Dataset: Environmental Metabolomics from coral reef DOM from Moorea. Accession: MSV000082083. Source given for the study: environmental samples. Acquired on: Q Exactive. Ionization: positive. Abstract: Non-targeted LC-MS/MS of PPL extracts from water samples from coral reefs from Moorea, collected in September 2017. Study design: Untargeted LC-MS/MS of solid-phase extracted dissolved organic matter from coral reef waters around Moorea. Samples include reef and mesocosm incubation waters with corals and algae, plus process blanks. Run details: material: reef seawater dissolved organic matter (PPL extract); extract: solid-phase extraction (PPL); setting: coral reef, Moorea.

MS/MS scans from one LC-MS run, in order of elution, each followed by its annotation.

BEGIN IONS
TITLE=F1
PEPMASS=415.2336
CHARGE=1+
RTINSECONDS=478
79.0545 9 C6H7+
81.0701 11 C6H9+
83.0858 23 C6H11+
93.0701 6 C7H9+
96.0809 7
97.1013 84 C7H13+
107.0857 24 C8H11+
111.0807 5 C7H11O+
125.0963 100 C8H13O+
135.0807 12 C9H11O+
143.1068 5 C8H15O2+
153.0913 9 C9H13O2+
171.1017 13 C9H15O3+
189.1124 72 C9H17O4+
227.1281 57 C12H19O4+
294.2778 4
312.2897 16
397.2212 12 C21H33O7+ (H2O lost)
415.2305 42 precursor
END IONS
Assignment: The ion is C21H35O8+.

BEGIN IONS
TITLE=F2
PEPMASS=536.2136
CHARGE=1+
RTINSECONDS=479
89.0600 11 C4H9O2+
149.0237 100 C8H5O3+
189.0550 7 C11H9O3+
193.0499 13 C10H9O4+
207.0656 51 C11H11O4+
251.0915 4 C13H15O5+
265.1073 13 C14H17O5+
295.1177 28 C15H19O6+
501.1745 5 C26H29O10+ (H2O + NH3 lost)
END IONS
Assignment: C26H34NO11+; most likely C26H30O11 as [M+NH4]+. No structure assigned.

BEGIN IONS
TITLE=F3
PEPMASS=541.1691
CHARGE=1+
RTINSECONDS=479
89.0598 4 C4H9O2+
129.0525 6 C4H10NaO3+
149.0237 46 C8H5O3+
161.0598 3 C10H9O2+
187.0945 2 C7H16NaO4+
189.0550 4 C11H9O3+
207.0656 42 C11H11O4+
265.1073 13 C14H17O5+
277.0682 9 C12H14NaO6+
295.1169 5 C15H19O6+
317.1001 4 C15H18NaO6+
335.1106 29 C15H20NaO7+
393.1526 4 C18H26NaO8+
483.1273 9 C23H24NaO10+ (C3H6O lost)
541.1682 100 precursor
END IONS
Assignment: C26H30NaO11+; most likely C26H30O11 as [M+Na]+. No structure assigned.

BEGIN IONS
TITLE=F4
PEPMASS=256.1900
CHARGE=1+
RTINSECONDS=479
164.1072 10
206.1543 38 C13H20NO+ (CH6O2 lost)
224.1649 100 C13H22NO2+ (CH4O lost)
END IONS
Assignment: C14H26NO3+; most likely C14H25NO3 as [M+H]+. No structure assigned.

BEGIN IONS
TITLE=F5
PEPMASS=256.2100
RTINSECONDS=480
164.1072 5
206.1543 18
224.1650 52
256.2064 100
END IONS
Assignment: Not annotated.

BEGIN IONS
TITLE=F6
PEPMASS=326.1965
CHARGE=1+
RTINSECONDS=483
81.0701 20 C6H9+
91.0544 20 C7H7+
93.0699 17 C7H9+
95.0857 19 C7H11+
105.0701 20 C8H9+
107.0857 16 C8H11+
109.1015 14 C8H13+
117.0702 21 C9H9+
119.0858 17 C9H11+
121.1014 15 C9H13+
131.0857 25 C10H11+
133.1013 18 C10H13+
145.1018 13 C11H13+
159.1175 14 C12H15+
231.1388 17 C15H19O2+ (C2H9NO3 lost)
234.1492 100 C14H20NO2+ (C3H8O3 lost)
245.1550 13
249.0770 13
249.1485 14 C15H21O3+ (C2H7NO2 lost)
259.1338 16 C16H19O3+ (CH9NO2 lost)
263.1649 16 C16H23O3+ (CH5NO2 lost)
266.1760 16 C15H24NO3+ (C2H4O2 lost)
277.1440 30 C16H21O4+ (CH7NO lost)
291.1599 29 C17H23O4+ (H2O + NH3 lost)
291.1960 22
294.1721 15
308.2341 22
309.1703 42 C17H25O5+ (NH3 lost)
END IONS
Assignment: The ion is C17H28NO5+.

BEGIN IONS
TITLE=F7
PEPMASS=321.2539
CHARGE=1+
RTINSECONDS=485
275.2483 17 C18H31N2+ (CH2O2 lost)
303.2432 100 C19H31N2O+ (H2O lost)
321.2540 87 precursor
END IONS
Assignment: The ion is C19H33N2O2+.

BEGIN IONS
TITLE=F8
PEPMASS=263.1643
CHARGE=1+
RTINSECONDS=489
81.0702 15 C6H9+
93.0701 8 C7H9+
95.0858 7 C7H11+
105.0701 7 C8H9+
107.0856 8 C8H11+
109.0650 10 C7H9O+
111.0442 13 C6H7O2+
119.0857 10 C9H11+
121.1013 10 C9H13+
133.1014 10 C10H13+
135.0805 8 C9H11O+
137.0599 100 C8H9O2+
143.0856 8 C11H11+
145.1011 6 C11H13+
147.0807 8 C10H11O+
147.1171 8 C11H15+
157.1014 9 C12H13+
159.1170 6 C12H15+
161.0962 15 C11H13O+
175.1120 11 C12H15O+ (C4H8O2 lost)
189.0916 7 C12H13O2+ (C4H10O lost)
199.1479 6 C15H19+ (CH2O2 + H2O lost)
203.1065 11 C13H15O2+ (C3H8O lost)
203.1435 7 C14H19O+ (C2H4O2 lost)
217.1232 6 C14H17O2+ (C2H6O lost)
217.1588 9 C15H21O+ (CH2O2 lost)
245.1542 12 C16H21O2+ (H2O lost)
263.1640 82 precursor
END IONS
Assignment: The ion is C16H23O3+.

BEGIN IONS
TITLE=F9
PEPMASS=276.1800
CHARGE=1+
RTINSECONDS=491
95.0856 5 C7H11+
107.0856 5 C8H11+
121.1012 9 C9H13+
131.0856 6 C10H11+
139.1118 8 C9H15O+
149.0962 18 C10H13O+
167.1068 100 C10H15O2+
177.0911 9 C11H13O2+ (C2H13NO3 lost)
181.1224 7 C11H17O2+ (C2H9NO3 lost)
195.1017 45 C11H15O3+ (C2H11NO2 lost)
213.1123 45 C11H17O4+ (C2H9NO lost)
227.1280 42 C12H19O4+ (CH7NO lost)
END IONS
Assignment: C13H26NO5+; most likely C13H22O5 as [M+NH4]+. No structure assigned.
Ranked candidates for C13H22O5 [M+NH4]+: dimethyl 4-oxoundecanedioate, COC(=O)CCCCCCC(=O)CCC(=O)OC: 0.43; dimethyl 6-oxoundecanedioate, COC(=O)CCCCC(=O)CCCCC(=O)OC: 0.09; dimethyl 5-oxoundecanedioate, COC(=O)CCCCCC(=O)CCCC(=O)OC: 0.06; dimethyl 2-(4-oxobutyl)heptanedioate, COC(=O)CCCCC(CCCC=O)C(=O)OC: 0.06; other: 0.36

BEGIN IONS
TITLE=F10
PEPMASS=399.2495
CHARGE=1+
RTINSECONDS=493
81.0701 11 C6H9+
84.0810 8 C5H10N+
109.0649 47 C7H9O+
127.0756 4 C7H11O2+
129.1023 31 C6H13N2O+
155.0817 17 C7H11N2O2+
237.1600 100 C13H21N2O2+
297.1807 14 C15H25N2O4+
END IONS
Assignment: C20H35N2O6+; most likely C20H34N2O6 as [M+H]+. No structure assigned.

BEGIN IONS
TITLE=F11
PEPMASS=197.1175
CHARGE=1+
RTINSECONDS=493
81.0701 6 C6H9+
109.0650 4 C7H9O+ (C4H8O2 lost)
125.0599 75 C7H9O2+ (C4H8O lost)
127.0391 29 C6H7O3+ (C5H10 lost)
133.1013 6 C10H13+ (CH2O2 + H2O lost)
137.0599 100 C8H9O2+ (C3H8O lost)
143.0857 6 C11H11+ (3 H2O lost)
161.0963 13 C11H13O+ (2 H2O lost)
179.1068 24 C11H15O2+ (H2O lost)
197.1173 23 precursor
END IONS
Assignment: The ion is C11H17O3+.

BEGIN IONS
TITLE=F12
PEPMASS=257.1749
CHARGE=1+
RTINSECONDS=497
79.0544 7 C6H7+
81.0700 91 C6H9+
83.0856 6 C6H11+
85.0649 31 C5H9O+
91.0542 9 C7H7+
93.0700 4 C7H9+
95.0855 98 C7H11+
97.0648 6 C6H9O+
99.0804 7 C6H11O+
105.0699 11 C8H9+
107.0855 4 C8H11+
119.0855 12 C9H11+
121.1012 9 C9H13+
123.1168 11 C9H15+
137.1325 8 C10H17+
147.1168 36 C11H15+
165.1275 24 C11H17O+ (C3H8O3 lost)
183.1380 11 C11H19O2+ (C3H6O2 lost)
201.1484 5
257.1747 100 precursor
END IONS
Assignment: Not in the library, but it fragments like FA 12:2;O2 offset by +28.0313 = +C2H4. Ion C14H25O4+, neutral C14H24O4. Most simply C2H4 more (chain two carbons longer, or two methyls), position undetermined. The link is tentative.

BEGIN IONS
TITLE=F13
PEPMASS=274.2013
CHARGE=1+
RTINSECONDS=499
81.0701 8 C6H9+
84.0809 4 C5H10N+
95.0856 5 C7H11+
135.1169 4 C10H15+
147.1170 4 C11H15+
182.1542 100 C11H20NO+ (C3H8O3 lost)
200.1648 4 C11H22NO2+ (C3H6O2 lost)
256.1908 36 C14H26NO3+ (H2O lost)
257.1748 15 C14H25O4+ (NH3 lost)
274.2015 46 precursor
END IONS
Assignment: C14H28NO4+; most likely C14H27NO4 as [M+H]+. No structure assigned.

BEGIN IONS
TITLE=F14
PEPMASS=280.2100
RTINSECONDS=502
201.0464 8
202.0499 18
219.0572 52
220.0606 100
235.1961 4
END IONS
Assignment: Unassigned.

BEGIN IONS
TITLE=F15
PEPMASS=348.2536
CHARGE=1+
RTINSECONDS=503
81.0703 5 C6H9+
85.0650 4 C5H9O+
91.0545 4 C7H7+
93.0700 4 C7H9+
95.0856 7 C7H11+
99.0442 9 C5H7O2+
105.0704 4 C8H9+
107.0858 4 C8H11+
119.0861 5 C9H11+
121.0652 4 C8H9O+
121.1015 4 C9H13+
145.1015 4 C11H13+
149.0598 8 C9H9O2+
149.0971 4 C10H13O+
175.0760 4 C11H11O2+
189.0918 4 C12H13O2+
191.1077 4 C12H15O2+
207.1029 5
239.1294 4
249.1132 4
261.1852 21 C17H25O2+ (C4H9NO lost)
267.1228 6
299.1519 4
313.1811 6
316.1586 4
331.1547 4
331.1920 8
348.2553 100 precursor
END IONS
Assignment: The ion is C21H34NO3+.

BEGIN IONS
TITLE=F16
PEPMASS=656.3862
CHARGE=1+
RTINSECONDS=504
89.0599 19 C4H9O2+
99.0442 100 C5H7O2+
99.0806 6 C6H11O+
133.0860 15 C6H13O3+
143.0699 5 C7H11O3+
401.2187 5
END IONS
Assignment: C30H58NO14+; most likely C30H54O14 as [M+NH4]+. No structure assigned.

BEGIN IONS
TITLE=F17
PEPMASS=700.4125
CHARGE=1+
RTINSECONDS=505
87.0442 5 C4H7O2+
89.0598 30 C4H9O2+
99.0441 100 C5H7O2+
99.0805 4 C6H11O+
133.0860 18 C6H13O3+
143.0703 5 C7H11O3+
177.1121 6 C8H17O4+
401.2177 7
END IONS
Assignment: C32H62NO15+; most likely C32H58O15 as [M+NH4]+. No structure assigned.

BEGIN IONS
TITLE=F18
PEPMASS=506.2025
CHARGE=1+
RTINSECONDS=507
149.0236 100 C8H5O3+
207.0655 96 C11H11O4+
265.1072 43 C14H17O5+
END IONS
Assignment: C25H32NO10+; most likely C25H28O10 as [M+NH4]+. No structure assigned. Likely class: Carboxylic acids and derivatives.
Ranked candidates for C25H28O10 [M+NH4]+: CC(O)COC(=O)c1ccc(C(=O)OCC(C)OC(=O)c2ccc(C(=O)OCC(C)O)cc2)cc1: 0.06; CC(O)COC(=O)c1ccccc1C(=O)OCC(C)OC(=O)c1ccccc1C(=O)OCC(C)O (in silico): 0.04; other: 0.90

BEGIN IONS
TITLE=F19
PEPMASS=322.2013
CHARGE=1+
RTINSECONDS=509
83.0494 5
119.0857 9 C9H11+
187.1119 7 C13H15O+
189.1275 4 C13H17O+
227.1433 7 C16H19O+ (C2H9NO3 lost)
241.1587 5 C17H21O+ (CH7NO3 lost)
269.1533 5 C18H21O2+ (2 H2O + NH3 lost)
287.1642 100 C18H23O3+ (H2O + NH3 lost)
305.1745 26 C18H25O4+ (NH3 lost)
322.2037 14 precursor
END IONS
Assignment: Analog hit: Psilostachyin B | C=C1C(=O)OC2C1CCC(C)=C1CCC(=O)OC12C | [M+NH4]+ | delta +42.0470 | +C3H6. So [M+NH4]+ of C18H24O4. The scaffold is a hypothesis.

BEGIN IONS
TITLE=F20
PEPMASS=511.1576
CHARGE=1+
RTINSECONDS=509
95.0857 5 C7H11+
107.0858 4 C8H11+
119.0856 4 C9H11+
149.0235 78 C8H5O3+
157.0840 6 C6H14NaO3+
189.0551 4 C11H9O3+
207.0655 84 C11H11O4+
219.1872 5
225.1973 7
247.0584 9 C11H12NaO5+
265.1068 25 C14H17O5+
287.0878 6
305.0992 18 C14H18NaO6+
363.1416 9 C17H24NaO7+
453.1156 11 C22H22NaO9+ (C3H6O lost)
511.1569 100 precursor
END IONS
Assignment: C25H28NaO10+; most likely C25H28O10 as [M+Na]+. No structure assigned.
Ranked candidates for C25H28O10 [M+Na]+: CC(O)COC(=O)c1ccc(C(=O)OCC(C)OC(=O)c2ccc(C(=O)OCC(C)O)cc2)cc1: 0.25; CC(O)COC(=O)c1ccccc1C(=O)OCC(C)OC(=O)c1ccccc1C(=O)OCC(C)O (in silico): 0.06; other: 0.69
